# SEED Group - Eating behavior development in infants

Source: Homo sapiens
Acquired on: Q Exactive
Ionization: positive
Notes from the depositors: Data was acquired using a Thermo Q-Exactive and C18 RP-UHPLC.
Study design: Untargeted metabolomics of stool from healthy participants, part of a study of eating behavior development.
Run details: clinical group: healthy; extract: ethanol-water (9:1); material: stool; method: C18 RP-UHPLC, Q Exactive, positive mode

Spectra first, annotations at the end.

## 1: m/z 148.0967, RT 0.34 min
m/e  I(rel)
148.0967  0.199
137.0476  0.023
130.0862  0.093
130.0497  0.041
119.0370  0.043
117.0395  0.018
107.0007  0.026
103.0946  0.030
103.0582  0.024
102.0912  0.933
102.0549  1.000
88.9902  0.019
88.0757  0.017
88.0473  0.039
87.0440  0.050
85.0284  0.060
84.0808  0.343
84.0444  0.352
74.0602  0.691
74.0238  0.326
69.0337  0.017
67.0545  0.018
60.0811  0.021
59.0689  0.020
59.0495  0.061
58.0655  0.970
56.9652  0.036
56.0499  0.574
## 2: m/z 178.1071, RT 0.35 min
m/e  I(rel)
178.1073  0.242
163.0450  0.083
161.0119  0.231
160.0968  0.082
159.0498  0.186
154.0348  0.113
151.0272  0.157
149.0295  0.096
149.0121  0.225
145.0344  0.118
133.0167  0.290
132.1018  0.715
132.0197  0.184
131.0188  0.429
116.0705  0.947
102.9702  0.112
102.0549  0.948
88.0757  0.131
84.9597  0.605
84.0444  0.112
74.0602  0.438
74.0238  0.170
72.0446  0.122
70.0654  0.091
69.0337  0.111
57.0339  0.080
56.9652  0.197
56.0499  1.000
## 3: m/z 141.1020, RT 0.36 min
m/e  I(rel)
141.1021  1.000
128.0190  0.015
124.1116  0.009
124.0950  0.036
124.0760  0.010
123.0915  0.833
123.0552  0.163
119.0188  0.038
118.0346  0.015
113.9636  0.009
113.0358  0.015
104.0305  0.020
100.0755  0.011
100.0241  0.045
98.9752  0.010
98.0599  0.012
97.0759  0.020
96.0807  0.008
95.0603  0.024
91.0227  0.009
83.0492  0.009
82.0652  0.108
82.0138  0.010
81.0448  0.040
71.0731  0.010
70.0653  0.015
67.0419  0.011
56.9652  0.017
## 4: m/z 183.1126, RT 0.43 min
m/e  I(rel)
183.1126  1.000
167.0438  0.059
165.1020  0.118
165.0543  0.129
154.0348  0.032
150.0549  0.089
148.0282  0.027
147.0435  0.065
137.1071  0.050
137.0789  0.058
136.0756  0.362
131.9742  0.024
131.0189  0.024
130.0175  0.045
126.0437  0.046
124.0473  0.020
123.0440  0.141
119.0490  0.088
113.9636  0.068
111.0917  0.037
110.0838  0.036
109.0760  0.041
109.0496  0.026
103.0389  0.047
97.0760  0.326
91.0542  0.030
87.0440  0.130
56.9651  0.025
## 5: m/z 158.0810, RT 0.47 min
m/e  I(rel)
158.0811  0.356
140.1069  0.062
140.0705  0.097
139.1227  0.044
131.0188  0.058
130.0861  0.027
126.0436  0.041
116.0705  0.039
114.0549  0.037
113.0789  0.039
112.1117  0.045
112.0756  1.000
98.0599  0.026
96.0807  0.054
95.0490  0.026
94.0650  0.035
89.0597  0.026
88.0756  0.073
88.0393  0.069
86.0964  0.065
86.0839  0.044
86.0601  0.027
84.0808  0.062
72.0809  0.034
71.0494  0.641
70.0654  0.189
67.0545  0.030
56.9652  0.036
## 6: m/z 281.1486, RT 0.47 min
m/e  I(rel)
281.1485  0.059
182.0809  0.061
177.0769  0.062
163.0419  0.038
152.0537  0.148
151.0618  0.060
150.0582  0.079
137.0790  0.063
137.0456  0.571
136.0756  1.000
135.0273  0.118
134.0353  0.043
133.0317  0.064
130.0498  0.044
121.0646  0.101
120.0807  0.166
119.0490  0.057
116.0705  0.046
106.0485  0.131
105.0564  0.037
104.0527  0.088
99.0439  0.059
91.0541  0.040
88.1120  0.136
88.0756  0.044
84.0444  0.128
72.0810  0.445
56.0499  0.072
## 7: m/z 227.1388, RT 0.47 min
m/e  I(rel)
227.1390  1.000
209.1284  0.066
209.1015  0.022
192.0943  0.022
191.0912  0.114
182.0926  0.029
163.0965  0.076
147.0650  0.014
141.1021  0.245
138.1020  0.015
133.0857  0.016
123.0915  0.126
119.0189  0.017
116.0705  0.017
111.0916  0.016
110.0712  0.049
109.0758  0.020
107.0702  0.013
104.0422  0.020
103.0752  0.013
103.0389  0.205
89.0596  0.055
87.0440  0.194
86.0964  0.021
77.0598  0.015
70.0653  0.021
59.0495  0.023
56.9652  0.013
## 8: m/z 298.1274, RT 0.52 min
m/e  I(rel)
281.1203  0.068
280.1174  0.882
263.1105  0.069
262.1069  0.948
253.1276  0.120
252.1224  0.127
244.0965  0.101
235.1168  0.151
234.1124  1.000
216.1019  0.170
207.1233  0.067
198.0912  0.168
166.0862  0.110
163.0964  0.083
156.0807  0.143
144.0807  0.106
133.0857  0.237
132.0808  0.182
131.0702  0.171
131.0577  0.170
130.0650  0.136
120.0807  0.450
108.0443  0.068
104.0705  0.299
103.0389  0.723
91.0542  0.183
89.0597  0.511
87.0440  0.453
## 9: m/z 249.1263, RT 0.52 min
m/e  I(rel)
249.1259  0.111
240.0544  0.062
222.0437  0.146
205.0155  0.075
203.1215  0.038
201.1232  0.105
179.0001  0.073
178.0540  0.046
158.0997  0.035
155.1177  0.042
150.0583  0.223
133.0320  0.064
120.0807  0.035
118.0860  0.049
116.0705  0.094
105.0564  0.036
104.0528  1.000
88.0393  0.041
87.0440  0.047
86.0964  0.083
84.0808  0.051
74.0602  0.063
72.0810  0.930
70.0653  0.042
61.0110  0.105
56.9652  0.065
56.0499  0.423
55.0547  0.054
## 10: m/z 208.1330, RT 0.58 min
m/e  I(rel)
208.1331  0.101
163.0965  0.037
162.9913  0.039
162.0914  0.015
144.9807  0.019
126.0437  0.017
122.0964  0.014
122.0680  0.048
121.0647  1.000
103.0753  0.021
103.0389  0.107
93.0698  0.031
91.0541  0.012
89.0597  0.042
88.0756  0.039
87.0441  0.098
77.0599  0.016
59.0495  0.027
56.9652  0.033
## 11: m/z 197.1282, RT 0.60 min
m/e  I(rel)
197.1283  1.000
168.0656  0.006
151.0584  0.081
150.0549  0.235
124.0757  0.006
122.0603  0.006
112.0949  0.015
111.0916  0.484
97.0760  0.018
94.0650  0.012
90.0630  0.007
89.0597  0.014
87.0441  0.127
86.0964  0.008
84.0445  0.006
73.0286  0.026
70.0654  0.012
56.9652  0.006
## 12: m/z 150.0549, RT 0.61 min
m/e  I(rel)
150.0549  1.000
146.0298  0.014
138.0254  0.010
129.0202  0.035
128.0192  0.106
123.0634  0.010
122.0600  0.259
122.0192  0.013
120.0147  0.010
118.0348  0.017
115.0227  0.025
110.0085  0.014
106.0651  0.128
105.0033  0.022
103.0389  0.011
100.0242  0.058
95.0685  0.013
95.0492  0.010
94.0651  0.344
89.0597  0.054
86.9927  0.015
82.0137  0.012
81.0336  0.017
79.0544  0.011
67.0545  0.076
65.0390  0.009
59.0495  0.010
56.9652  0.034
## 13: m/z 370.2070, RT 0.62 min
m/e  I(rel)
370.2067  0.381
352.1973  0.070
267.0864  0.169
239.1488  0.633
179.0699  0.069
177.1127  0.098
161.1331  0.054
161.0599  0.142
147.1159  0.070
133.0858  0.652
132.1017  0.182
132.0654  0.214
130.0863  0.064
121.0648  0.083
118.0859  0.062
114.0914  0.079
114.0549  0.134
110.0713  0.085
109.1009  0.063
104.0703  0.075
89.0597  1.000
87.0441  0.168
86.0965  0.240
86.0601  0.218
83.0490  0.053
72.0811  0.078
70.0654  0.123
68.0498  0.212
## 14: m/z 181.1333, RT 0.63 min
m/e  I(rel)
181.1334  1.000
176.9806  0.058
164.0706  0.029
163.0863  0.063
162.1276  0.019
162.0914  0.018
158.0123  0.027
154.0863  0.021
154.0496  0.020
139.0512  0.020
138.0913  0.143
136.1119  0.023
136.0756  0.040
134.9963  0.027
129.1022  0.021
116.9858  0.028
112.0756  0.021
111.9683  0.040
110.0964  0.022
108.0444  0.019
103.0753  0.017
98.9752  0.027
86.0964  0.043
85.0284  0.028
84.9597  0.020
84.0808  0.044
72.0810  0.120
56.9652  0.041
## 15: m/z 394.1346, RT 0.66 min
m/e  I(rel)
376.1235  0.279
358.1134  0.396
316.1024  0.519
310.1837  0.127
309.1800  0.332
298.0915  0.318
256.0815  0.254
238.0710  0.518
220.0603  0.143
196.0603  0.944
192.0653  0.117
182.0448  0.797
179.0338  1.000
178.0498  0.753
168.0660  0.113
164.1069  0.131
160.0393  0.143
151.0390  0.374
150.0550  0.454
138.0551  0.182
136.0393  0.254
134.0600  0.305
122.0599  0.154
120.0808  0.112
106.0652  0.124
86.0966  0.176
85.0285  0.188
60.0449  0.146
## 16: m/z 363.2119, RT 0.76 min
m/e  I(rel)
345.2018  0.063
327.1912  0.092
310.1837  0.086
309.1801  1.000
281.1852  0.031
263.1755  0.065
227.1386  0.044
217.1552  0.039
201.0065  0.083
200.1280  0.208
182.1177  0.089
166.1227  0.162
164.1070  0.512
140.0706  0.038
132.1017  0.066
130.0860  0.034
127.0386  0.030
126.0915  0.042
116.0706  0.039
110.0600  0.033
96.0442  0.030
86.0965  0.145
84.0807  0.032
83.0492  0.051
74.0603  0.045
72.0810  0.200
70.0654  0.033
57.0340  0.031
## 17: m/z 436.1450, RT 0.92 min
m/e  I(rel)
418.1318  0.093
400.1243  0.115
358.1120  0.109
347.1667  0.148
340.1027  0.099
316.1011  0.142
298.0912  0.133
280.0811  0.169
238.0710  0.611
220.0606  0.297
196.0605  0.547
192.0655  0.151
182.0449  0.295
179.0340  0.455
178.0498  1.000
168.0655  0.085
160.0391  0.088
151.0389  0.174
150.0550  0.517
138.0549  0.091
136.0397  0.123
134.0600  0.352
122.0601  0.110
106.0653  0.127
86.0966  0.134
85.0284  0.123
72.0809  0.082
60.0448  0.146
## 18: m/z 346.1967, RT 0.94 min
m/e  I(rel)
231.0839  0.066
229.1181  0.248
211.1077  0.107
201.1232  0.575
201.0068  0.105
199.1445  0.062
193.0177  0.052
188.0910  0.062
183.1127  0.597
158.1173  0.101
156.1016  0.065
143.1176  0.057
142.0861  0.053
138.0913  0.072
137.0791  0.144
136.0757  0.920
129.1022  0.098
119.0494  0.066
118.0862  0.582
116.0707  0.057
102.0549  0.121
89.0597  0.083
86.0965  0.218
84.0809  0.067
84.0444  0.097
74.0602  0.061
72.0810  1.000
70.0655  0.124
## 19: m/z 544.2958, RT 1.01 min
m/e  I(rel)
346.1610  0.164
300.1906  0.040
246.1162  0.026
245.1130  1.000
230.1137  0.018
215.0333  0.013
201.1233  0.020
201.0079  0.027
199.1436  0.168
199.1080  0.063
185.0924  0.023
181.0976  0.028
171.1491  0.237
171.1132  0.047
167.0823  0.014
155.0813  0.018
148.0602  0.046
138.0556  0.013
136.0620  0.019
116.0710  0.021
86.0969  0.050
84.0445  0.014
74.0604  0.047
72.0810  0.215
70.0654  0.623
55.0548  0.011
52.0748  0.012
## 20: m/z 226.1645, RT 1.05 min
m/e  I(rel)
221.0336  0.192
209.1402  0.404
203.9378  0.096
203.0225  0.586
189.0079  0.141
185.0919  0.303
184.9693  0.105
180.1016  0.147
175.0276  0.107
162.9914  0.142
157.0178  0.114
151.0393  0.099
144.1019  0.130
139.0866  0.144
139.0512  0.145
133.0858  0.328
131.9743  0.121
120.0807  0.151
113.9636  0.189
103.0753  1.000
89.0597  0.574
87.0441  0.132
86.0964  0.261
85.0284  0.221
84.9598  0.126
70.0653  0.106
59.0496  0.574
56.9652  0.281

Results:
1 (148.0967): Composition C6H14NO3+; not identified further. Class: Carboxylic acids and derivatives. Estimated probability 1.00.
Peaks: 148.0967 C6H14NO3+ precursor | 130.0862 C6H12NO2+ (H2O lost) | 102.0912 C5H12NO+ (CH2O2 lost) | 102.0549 C4H8NO2+ (C2H6O lost) | 87.0440 C4H7O2+ (C2H7NO lost) | 85.0284 C4H5O2+ (C2H9NO lost) | 84.0808 C5H10N+ (CH2O2 + H2O lost) | 84.0444 C4H6NO+ (C2H8O2 lost) | 74.0602 C3H8NO+ (C3H6O2 lost) | 74.0238 C2H4NO2+ (C4H10O lost) | 59.0495 C3H7O+ (C3H7NO2 lost) | 58.0655 C3H8N+ (C3H6O3 lost) | 56.0499 C3H6N+ (C3H8O3 lost)
2 (178.1071): Ion C7H16NO4+, likely [M+H]+ of C7H15NO4; structure open. Class: Carboxylic acids and derivatives.
Peaks: 178.1073 C7H16NO4+ precursor | 160.0968 C7H14NO3+ (H2O lost) | 132.1018 C6H14NO2+ (CH2O2 lost) | 116.0705 C5H10NO2+ (C2H6O2 lost) | 102.0549 C4H8NO2+ (C3H8O2 lost) | 88.0757 C4H10NO+ (C3H6O3 lost) | 84.0444 C4H6NO+ (C3H10O3 lost) | 74.0602 C3H8NO+ | 74.0238 C2H4NO2+ | 72.0446 C3H6NO+ | 70.0654 C4H8N+ | 69.0337 C4H5O+ | 57.0339 C3H5O+ | 56.0499 C3H6N+
Structure candidates for C7H15NO4 [M+H]+, most likely first: CC(CO)NC(C(=O)O)C(C)O 0.23 | 2-amino-4-(2-hydroxypropoxy)butanoic acid, CC(O)COCCC(N)C(=O)O 0.04 | none of these 0.73
3 (141.1020): Ion C7H13N2O+, likely [M+H]+ of C7H12N2O; structure open. Estimated probability 0.94.
Peaks: 141.1021 C7H13N2O+ precursor | 123.0915 C7H11N2+ (H2O lost) | 82.0652 C5H8N+ (C2H5NO lost) | 81.0448 C4H5N2+ (C3H8O lost)
4 (183.1126): Composition C9H15N2O2+; not identified further.
Peaks: 183.1126 C9H15N2O2+ precursor | 165.1020 C9H13N2O+ (H2O lost) | 137.1071 C8H13N2+ (CH2O2 lost) | 136.0756 C8H10NO+ (CH5NO lost) | 123.0440 C7H7O2+ (C2H8N2 lost) | 119.0490 C8H7O+ (CH8N2O lost) | 111.0917 C6H11N2+ (C3H4O2 lost) | 109.0760 C6H9N2+ (C3H6O2 lost) | 97.0760 C5H9N2+ (C4H6O2 lost) | 91.0542 C7H7+ (C2H8N2O2 lost) | 87.0440 C4H7O2+ (C5H8N2 lost)
5 (158.0810): Ion C7H12NO3+, likely [M+H]+ of C7H11NO3; structure open. Estimated probability 0.80.
Peaks: 158.0811 C7H12NO3+ precursor | 140.0705 C7H10NO2+ (H2O lost) | 112.0756 C6H10NO+ (CH2O2 lost) | 96.0807 C6H10N+ (CH2O3 lost) | 88.0756 C4H10NO+ (C3H2O2 lost) | 88.0393 C3H6NO2+ (C4H6O lost) | 86.0964 C5H12N+ (C2O3 lost) | 84.0808 C5H10N+ (C2H2O3 lost) | 71.0494 C4H7O+ (C3H5NO2 lost) | 70.0654 C4H8N+ (C3H4O3 lost)
6 (281.1486): Ion C14H21N2O4+, likely [M+H]+ of C14H20N2O4; structure open. Class: Carboxylic acids and derivatives.
Peaks: 281.1485 C14H21N2O4+ precursor | 182.0809 C9H12NO3+ (C5H9NO lost) | 136.0756 C8H10NO+ | 130.0498 C5H8NO3+ | 121.0646 C8H9O+ | 120.0807 C8H10N+ | 119.0490 C8H7O+ | 116.0705 C5H10NO2+ | 99.0439 C5H7O2+ | 91.0541 C7H7+ | 88.1120 C5H14N+ | 88.0756 C4H10NO+ | 84.0444 C4H6NO+ | 72.0810 C4H10N+ | 56.0499 C3H6N+
7 (227.1388): Composition C11H19N2O3+; not identified further. Estimated probability 0.96.
Peaks: 227.1390 C11H19N2O3+ precursor | 209.1284 C11H17N2O2+ (H2O lost) | 141.1021 C7H13N2O+ (C4H6O2 lost) | 123.0915 C7H11N2+ | 116.0705 C5H10NO2+ | 111.0916 C6H11N2+ | 109.0758 C6H9N2+ | 107.0702 C4H11O3+ | 103.0752 C5H11O2+ | 103.0389 C4H7O3+ | 87.0440 C4H7O2+ | 86.0964 C5H12N+ | 77.0598 C3H9O2+ | 70.0653 C4H8N+ | 59.0495 C3H7O+
8 (298.1274): Ion C14H20NO6+, likely [M+H]+ of C14H19NO6; structure open. Class: Carboxylic acids and derivatives.
Peaks: 280.1174 C14H18NO5+ (H2O lost) | 262.1069 C14H16NO4+ (2 H2O lost) | 252.1224 C13H18NO4+ (CH2O2 lost) | 244.0965 C14H14NO3+ (3 H2O lost) | 234.1124 C13H16NO3+ (CH2O2 + H2O lost) | 216.1019 C13H14NO2+ (CH6O4 lost) | 198.0912 C13H12NO+ | 166.0862 C9H12NO2+ | 163.0964 C7H15O4+ | 156.0807 C11H10N+ | 144.0807 C10H10N+ | 132.0808 C9H10N+ | 131.0702 C6H11O3+ | 130.0650 C9H8N+ | 120.0807 C8H10N+ | 108.0443 C6H6NO+ | 104.0705 C4H10NO2+ | 103.0389 C4H7O3+ | 91.0542 C7H7+ | 89.0597 C4H9O2+ | 87.0440 C4H7O2+
Structure candidates for C14H19NO6 [M+H]+, most likely first: O=C(O)C(Cc1ccccc1)NCC1(O)OCC(O)C1O 0.24 | O=C(O)C(Cc1ccccc1)NCC(=O)C(O)C(O)CO 0.19 | none of these 0.57
9 (249.1263): Level 3: C10H20N2O3S | [M+H]+ | met-val or isomer | CSCCC(N)C(=O)NC(C(=O)O)C(C)C. Belongs to Organic acids and derivatives > Carboxylic acids and derivatives.
Peaks: 249.1259 C10H21N2O3S+ precursor | 203.1215 C9H19N2OS+ (CH2O2 lost) | 201.1232 C9H17N2O3+ (CH4S lost) | 158.0997 C8H16NS+ (C2H5NO3 lost) | 155.1177 C8H15N2O+ (C2H6O2S lost) | 120.0807 C8H10N+ | 118.0860 C5H12NO2+ | 116.0705 C5H10NO2+ | 104.0528 C4H10NS+ | 86.0964 C5H12N+ | 84.0808 C5H10N+ | 74.0602 C3H8NO+ | 72.0810 C4H10N+ | 70.0653 C4H8N+ | 61.0110 C2H5S+ | 56.0499 C3H6N+ | 55.0547 C4H7+
10 (208.1330): Composition C12H18NO2+; not identified further. Estimated probability 1.00.
Peaks: 208.1331 C12H18NO2+ precursor | 121.0647 C8H9O+ (C4H9NO lost) | 87.0441 C4H7O2+
11 (197.1282): Composition C10H17N2O2+; not identified further. Estimated probability 1.00.
Peaks: 197.1283 C10H17N2O2+ precursor | 111.0916 C6H11N2+ (C4H6O2 lost) | 87.0441 C4H7O2+ | 73.0286 C3H5O2+
12 (150.0549): Composition C8H8NO2+; not identified further. Estimated probability 1.00.
Peaks: 150.0549 C8H8NO2+ precursor | 122.0600 C7H8NO+ (CO lost) | 106.0651 C7H8N+ (CO2 lost) | 94.0651 C6H8N+ (C2O2 lost) | 81.0336 C5H5O+ (C3H3NO lost) | 67.0545 C5H7+ (C3HNO2 lost)
13 (370.2070): Composition C15H32NO9+; not identified further. Class: Carboxylic acids and derivatives. Estimated probability 0.97.
Peaks: 370.2067 C15H32NO9+ precursor | 352.1973 C15H30NO8+ (H2O lost) | 239.1488 C10H23O6+ | 179.0699 C10H11O3+ | 177.1127 C8H17O4+ | 161.1331 C12H17+ | 161.0599 C10H9O2+ | 147.1159 C11H15+ | 132.1017 C6H14NO2+ | 132.0654 C5H10NO3+ | 130.0863 C6H12NO2+ | 121.0648 C8H9O+ | 118.0859 C5H12NO2+ | 114.0914 C6H12NO+ | 114.0549 C5H8NO2+ | 109.1009 C8H13+ | 104.0703 C4H10NO2+ | 89.0597 C4H9O2+ | 87.0441 C4H7O2+ | 86.0965 C5H12N+ | 86.0601 C4H8NO+ | 83.0490 C5H7O+ | 72.0811 C4H10N+ | 70.0654 C4H8N+ | 68.0498 C4H6N+
14 (181.1333): Composition C10H17N2O+; not identified further.
Peaks: 181.1334 C10H17N2O+ precursor | 138.0913 C8H12NO+ (C2H5N lost) | 136.1119 C9H14N+ (CH3NO lost) | 136.0756 C8H10NO+ (C2H7N lost) | 129.1022 C6H13N2O+ (C4H4 lost) | 112.0756 C6H10NO+ (C4H7N lost) | 110.0964 C7H12N+ (C3H5NO lost) | 108.0444 C6H6NO+ (C4H11N lost) | 86.0964 C5H12N+ (C5H5NO lost) | 84.0808 C5H10N+ (C5H7NO lost) | 72.0810 C4H10N+
15 (394.1346): Composition C15H24NO11+; not identified further.
Peaks: 376.1235 C15H22NO10+ (H2O lost) | 358.1134 C15H20NO9+ (2 H2O lost) | 316.1024 C13H18NO8+ (C2H6O3 lost) | 298.0915 C13H16NO7+ (C2H8O4 lost) | 256.0815 C11H14NO6+ | 196.0603 C9H10NO4+ | 192.0653 C10H10NO3+ | 182.0448 C8H8NO4+ | 179.0338 C9H7O4+ | 178.0498 C9H8NO3+ | 168.0660 C8H10NO3+ | 164.1069 C10H14NO+ | 160.0393 C9H6NO2+ | 151.0390 C8H7O3+ | 150.0550 C8H8NO2+ | 138.0551 C7H8NO2+ | 136.0393 C7H6NO2+ | 134.0600 C8H8NO+ | 122.0599 C7H8NO+ | 120.0808 C8H10N+ | 106.0652 C7H8N+ | 86.0966 C5H12N+ | 85.0285 C4H5O2+ | 60.0449 C2H6NO+
16 (363.2119): Ion C16H31N2O7+, likely [M+H]+ of C16H30N2O7; structure open. Estimated probability 0.95.
Peaks: 345.2018 C16H29N2O6+ (H2O lost) | 327.1912 C16H27N2O5+ (2 H2O lost) | 309.1801 C16H25N2O4+ (3 H2O lost) | 263.1755 C15H23N2O2+ | 227.1386 C11H19N2O3+ | 200.1280 C10H18NO3+ | 182.1177 C10H16NO2+ | 166.1227 C10H16NO+ | 164.1070 C10H14NO+ | 132.1017 C6H14NO2+ | 126.0915 C7H12NO+ | 86.0965 C5H12N+ | 83.0492 C5H7O+ | 74.0603 C3H8NO+ | 72.0810 C4H10N+
Structure candidates for C16H30N2O7 [M+H]+, most likely first: CC(C)C(NC(=O)C(NCC1(O)OCCC(O)C1O)C(C)C)C(=O)O (in silico) 0.11 | CC(C)C(NC(=O)C(NCC(=O)C(O)C(O)C(C)O)C(C)C)C(=O)O (in silico) 0.03 | none of these 0.86
17 (436.1450): Composition C17H26NO12+; not identified further.
Peaks: 400.1243 C17H22NO10+ (2 H2O lost) | 358.1120 C15H20NO9+ (C2H6O3 lost) | 340.1027 C15H18NO8+ (C2H8O4 lost) | 316.1011 C13H18NO8+ | 298.0912 C13H16NO7+ | 238.0710 C11H12NO5+ | 220.0606 C11H10NO4+ | 196.0605 C9H10NO4+ | 192.0655 C10H10NO3+ | 182.0449 C8H8NO4+ | 179.0340 C9H7O4+ | 178.0498 C9H8NO3+ | 168.0655 C8H10NO3+ | 160.0391 C9H6NO2+ | 151.0389 C8H7O3+ | 150.0550 C8H8NO2+ | 138.0549 C7H8NO2+ | 136.0397 C7H6NO2+ | 134.0600 C8H8NO+ | 122.0601 C7H8NO+ | 106.0653 C7H8N+ | 86.0966 C5H12N+ | 85.0284 C4H5O2+ | 72.0809 C4H10N+ | 60.0448 C2H6NO+
18 (346.1967): Ion C15H28N3O6+, likely [M+H]+ of C15H27N3O6; structure open. Class: Polypeptides.
Peaks: 229.1181 C10H17N2O4+ | 211.1077 C10H15N2O3+ | 201.1232 C9H17N2O3+ | 199.1445 C10H19N2O2+ | 188.0910 C8H14NO4+ | 183.1127 C9H15N2O2+ | 158.1173 C8H16NO2+ | 156.1016 C8H14NO2+ | 143.1176 C7H15N2O+ | 142.0861 C7H12NO2+ | 138.0913 C8H12NO+ | 136.0757 C8H10NO+ | 129.1022 C6H13N2O+ | 119.0494 C8H7O+ | 118.0862 C5H12NO2+ | 116.0707 C5H10NO2+ | 102.0549 C4H8NO2+ | 89.0597 C4H9O2+ | 86.0965 C5H12N+ | 84.0809 C5H10N+ | 84.0444 C4H6NO+ | 74.0602 C3H8NO+ | 72.0810 C4H10N+ | 70.0655 C4H8N+
Structure candidates for C15H27N3O6 [M+H]+, most likely first: Glu-Val-Val, CC(C)C(NC(=O)C(NC(=O)C(N)CCC(=O)O)C(C)C)C(=O)O 0.48 | Leu-Asp-Val, CC(C)CC(N)C(=O)NC(CC(=O)O)C(=O)NC(C(=O)O)C(C)C 0.05 | Asp-Leu-Val, CC(C)CC(NC(=O)C(N)CC(=O)O)C(=O)NC(C(=O)O)C(C)C 0.05 | none of these 0.42
19 (544.2958): Ion C24H42N5O9+, likely [M+H]+ of C24H41N5O9; structure open. Class: Polypeptides.
Peaks: 346.1610 C14H24N3O7+ | 300.1906 C14H26N3O4+ | 245.1130 C10H17N2O5+ | 199.1436 C10H19N2O2+ | 199.1080 C9H15N2O3+ | 171.1491 C9H19N2O+ | 171.1132 C8H15N2O2+ | 148.0602 C5H10NO4+ | 86.0969 C5H12N+ | 74.0604 C3H8NO+ | 72.0810 C4H10N+ | 70.0654 C4H8N+
Structure candidates for C24H41N5O9 [M+H]+, most likely first: CC(C)C(N)C(=O)NC(C(=O)NC(C(=O)N1CCCC1C(=O)NC(CCC(=O)O)C(=O)O)C(C)O)C(C)C (in silico) 0.16 | none of these 0.84
20 (226.1645): Composition C9H24NO5+; not identified further. Class: Organooxygen compounds.
Peaks: 103.0753 C5H11O2+ | 89.0597 C4H9O2+ | 87.0441 C4H7O2+ | 85.0284 C4H5O2+ | 59.0496 C3H7O+
